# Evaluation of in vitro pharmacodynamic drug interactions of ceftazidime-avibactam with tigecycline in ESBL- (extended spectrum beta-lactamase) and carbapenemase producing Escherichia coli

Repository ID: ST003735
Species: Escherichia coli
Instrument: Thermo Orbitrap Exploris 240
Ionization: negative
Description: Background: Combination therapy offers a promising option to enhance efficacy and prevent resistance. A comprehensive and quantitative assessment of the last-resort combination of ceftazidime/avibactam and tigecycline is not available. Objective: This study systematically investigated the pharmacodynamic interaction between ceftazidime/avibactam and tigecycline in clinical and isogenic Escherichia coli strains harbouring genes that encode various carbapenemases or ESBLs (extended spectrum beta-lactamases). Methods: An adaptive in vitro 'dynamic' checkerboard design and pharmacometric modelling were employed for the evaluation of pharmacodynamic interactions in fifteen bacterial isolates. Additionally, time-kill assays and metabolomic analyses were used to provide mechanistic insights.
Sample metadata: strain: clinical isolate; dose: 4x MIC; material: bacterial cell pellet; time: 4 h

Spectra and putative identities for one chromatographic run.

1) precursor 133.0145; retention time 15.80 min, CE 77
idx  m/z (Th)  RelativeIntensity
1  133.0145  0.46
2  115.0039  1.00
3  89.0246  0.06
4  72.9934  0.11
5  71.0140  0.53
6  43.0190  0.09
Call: C4H6O5, seen as [M-H]-. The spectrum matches Malic acid, O=C(O)CC(O)C(=O)O (MSI level 2). (Organic acids and derivatives > Hydroxy acids and derivatives).
Annotated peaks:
  m/z 133.0145 C4H5O5- precursor
  m/z 115.0039 C4H3O4- loss of H2O
  m/z 89.0246 C3H5O3- loss of CO2
  m/z 72.9934 C2HO3- loss of C2H4O2
  m/z 71.0140 C3H3O2- loss of CH2O3
  m/z 43.0190 C2H3O- loss of C2H2O4

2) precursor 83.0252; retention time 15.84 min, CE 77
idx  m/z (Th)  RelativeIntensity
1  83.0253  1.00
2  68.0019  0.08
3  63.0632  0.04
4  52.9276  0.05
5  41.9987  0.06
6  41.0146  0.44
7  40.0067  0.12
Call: Ion C3H3N2O-, likely [M-H]- of C3H4N2O; structure open. Estimated probability 0.97.
Annotated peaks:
  m/z 83.0253 C3H3N2O- precursor
  m/z 68.0019 C2N2O-•
  m/z 41.9987 CNO- loss of C2H3N
Ranked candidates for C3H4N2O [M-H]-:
  N-cyanoacetamide, CC(=O)NC#N 0.43
  none of these 0.57

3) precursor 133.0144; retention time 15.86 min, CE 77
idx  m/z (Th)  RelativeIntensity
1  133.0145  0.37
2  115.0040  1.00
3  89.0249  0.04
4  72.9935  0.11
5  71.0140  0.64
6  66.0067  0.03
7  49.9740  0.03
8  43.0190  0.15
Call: [M-H]- of Malic acid (C4H6O5); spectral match. O=C(O)CC(O)C(=O)O. Belongs to Organic acids and derivatives / Hydroxy acids and derivatives.
Annotated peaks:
  m/z 133.0145 C4H5O5- precursor
  m/z 115.0040 C4H3O4- loss of H2O
  m/z 89.0249 C3H5O3- loss of CO2
  m/z 72.9935 C2HO3- loss of C2H4O2
  m/z 71.0140 C3H3O2- loss of CH2O3
  m/z 43.0190 C2H3O- loss of C2H2O4

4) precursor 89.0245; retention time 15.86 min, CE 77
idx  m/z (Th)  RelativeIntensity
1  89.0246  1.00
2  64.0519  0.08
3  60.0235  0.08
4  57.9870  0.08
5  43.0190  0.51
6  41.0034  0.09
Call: Composition C3H5O3-; not identified further. Estimated probability 1.00.
Annotated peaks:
  m/z 89.0246 C3H5O3- precursor
  m/z 43.0190 C2H3O- loss of CH2O2
  m/z 41.0034 C2HO- loss of CH4O2

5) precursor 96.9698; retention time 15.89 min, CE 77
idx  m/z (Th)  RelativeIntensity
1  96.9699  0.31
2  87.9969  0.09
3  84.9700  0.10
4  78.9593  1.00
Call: Composition H2O4P-; not identified further. May be an in-source fragment. Estimated probability 0.98.
Annotated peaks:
  m/z 96.9699 H2O4P- precursor
  m/z 78.9593 O3P- loss of H2O

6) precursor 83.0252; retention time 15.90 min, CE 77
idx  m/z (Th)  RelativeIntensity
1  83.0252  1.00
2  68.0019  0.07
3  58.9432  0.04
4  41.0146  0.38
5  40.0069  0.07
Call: Ion C3H3N2O-, likely [M-H]- of C3H4N2O; structure open. Estimated probability 0.99.
Annotated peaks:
  m/z 83.0252 C3H3N2O- precursor
  m/z 68.0019 C2N2O-•
Ranked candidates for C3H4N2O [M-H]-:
  N-cyanoacetamide, CC(=O)NC#N 0.43
  none of these 0.57

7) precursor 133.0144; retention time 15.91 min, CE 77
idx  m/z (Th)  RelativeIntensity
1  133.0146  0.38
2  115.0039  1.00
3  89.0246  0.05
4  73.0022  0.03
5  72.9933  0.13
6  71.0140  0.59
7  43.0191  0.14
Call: Putatively Malic acid (C4H6O5, [M-H]-): O=C(O)CC(O)C(=O)O Regioisomers cannot be ruled out by MS2. Compound class: Organic acids and derivatives > Hydroxy acids and derivatives.
Annotated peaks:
  m/z 133.0146 C4H5O5- precursor
  m/z 115.0039 C4H3O4- loss of H2O
  m/z 89.0246 C3H5O3- loss of CO2
  m/z 72.9933 C2HO3- loss of C2H4O2
  m/z 71.0140 C3H3O2- loss of CH2O3
  m/z 43.0191 C2H3O- loss of C2H2O4

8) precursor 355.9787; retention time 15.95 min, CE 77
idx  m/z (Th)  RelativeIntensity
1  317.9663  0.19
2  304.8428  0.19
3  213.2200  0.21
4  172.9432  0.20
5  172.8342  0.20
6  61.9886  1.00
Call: No confident match or formula.

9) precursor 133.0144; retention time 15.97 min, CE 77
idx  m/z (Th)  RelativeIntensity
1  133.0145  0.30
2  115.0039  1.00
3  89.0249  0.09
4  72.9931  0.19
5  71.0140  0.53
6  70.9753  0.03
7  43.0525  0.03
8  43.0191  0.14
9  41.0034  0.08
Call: Putatively Malic acid (C4H6O5, [M-H]-): O=C(O)CC(O)C(=O)O. Compound class: Hydroxy acids and derivatives.
Annotated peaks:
  m/z 133.0145 C4H5O5- precursor
  m/z 115.0039 C4H3O4- loss of H2O
  m/z 89.0249 C3H5O3- loss of CO2
  m/z 72.9931 C2HO3- loss of C2H4O2
  m/z 71.0140 C3H3O2- loss of CH2O3
  m/z 43.0191 C2H3O- loss of C2H2O4
  m/z 41.0034 C2HO- loss of C2H4O4

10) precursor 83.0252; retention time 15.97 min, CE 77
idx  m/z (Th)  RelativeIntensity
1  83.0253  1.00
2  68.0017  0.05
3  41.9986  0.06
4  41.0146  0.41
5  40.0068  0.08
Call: Ion C3H3N2O-, likely [M-H]- of C3H4N2O; structure open. Estimated probability 0.99.
Annotated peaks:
  m/z 83.0253 C3H3N2O- precursor
  m/z 68.0017 C2N2O-•
  m/z 41.9986 CNO- loss of C2H3N
Ranked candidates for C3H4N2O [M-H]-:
  N-cyanoacetamide, CC(=O)NC#N 0.43
  none of these 0.57

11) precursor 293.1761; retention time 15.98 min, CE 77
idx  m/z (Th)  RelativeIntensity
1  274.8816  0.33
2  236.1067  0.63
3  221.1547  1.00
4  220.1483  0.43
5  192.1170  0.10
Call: Not annotated.

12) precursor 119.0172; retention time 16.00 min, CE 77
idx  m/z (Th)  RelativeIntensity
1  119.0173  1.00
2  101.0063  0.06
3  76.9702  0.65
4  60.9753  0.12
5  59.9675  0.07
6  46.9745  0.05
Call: Tentative composition C4H7O2S-. Class: Sulfonyls. Estimated probability 0.51.
Annotated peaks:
  m/z 119.0173 C4H7O2S- precursor
  m/z 101.0063 C4H5OS- loss of H2O
  m/z 76.9702 CHO2S- loss of C3H6
  m/z 60.9753 CHOS- loss of C3H6O
